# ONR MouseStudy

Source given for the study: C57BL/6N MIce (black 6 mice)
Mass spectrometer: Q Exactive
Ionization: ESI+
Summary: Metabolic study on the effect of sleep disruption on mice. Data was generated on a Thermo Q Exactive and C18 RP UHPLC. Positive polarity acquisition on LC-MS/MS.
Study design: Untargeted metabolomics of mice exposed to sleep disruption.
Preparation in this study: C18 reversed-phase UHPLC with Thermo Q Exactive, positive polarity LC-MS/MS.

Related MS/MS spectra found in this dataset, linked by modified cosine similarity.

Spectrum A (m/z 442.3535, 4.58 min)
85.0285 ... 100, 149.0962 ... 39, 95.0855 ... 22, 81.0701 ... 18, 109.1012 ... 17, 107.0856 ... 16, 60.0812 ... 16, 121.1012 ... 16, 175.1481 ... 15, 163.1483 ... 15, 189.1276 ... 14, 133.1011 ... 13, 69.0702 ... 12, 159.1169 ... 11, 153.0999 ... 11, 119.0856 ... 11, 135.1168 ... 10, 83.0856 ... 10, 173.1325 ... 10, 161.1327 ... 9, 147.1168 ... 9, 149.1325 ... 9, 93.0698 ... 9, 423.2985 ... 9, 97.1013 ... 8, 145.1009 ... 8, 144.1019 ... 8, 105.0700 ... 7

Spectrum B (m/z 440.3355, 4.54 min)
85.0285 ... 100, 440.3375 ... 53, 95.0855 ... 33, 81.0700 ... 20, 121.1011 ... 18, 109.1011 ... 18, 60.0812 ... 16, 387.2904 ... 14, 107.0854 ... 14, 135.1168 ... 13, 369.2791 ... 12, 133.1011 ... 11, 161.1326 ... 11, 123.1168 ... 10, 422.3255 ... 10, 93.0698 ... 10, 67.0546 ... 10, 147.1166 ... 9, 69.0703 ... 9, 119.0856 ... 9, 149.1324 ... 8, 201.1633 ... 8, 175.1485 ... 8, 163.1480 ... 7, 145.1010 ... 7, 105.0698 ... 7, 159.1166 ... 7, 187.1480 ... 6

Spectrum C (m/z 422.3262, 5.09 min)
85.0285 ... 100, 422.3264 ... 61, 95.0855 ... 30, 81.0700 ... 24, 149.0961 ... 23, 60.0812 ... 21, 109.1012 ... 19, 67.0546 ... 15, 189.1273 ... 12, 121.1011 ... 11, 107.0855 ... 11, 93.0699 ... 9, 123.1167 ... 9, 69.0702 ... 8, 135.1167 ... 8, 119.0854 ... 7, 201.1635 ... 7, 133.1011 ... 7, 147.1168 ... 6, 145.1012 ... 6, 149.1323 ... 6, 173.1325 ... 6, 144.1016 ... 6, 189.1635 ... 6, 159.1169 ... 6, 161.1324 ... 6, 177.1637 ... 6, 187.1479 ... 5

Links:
A = C +H4O (20.0273)
B = C +H2O (18.0092)

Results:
A: Level 3: CAR 18:1;O | C25H47NO5 | [M+H]+.
C: Composition C25H44NO4+; not identified further. Class: Fatty Acyls.
B: Lipid: CAR 18:2;O (C25H45NO5, [M+H]+).
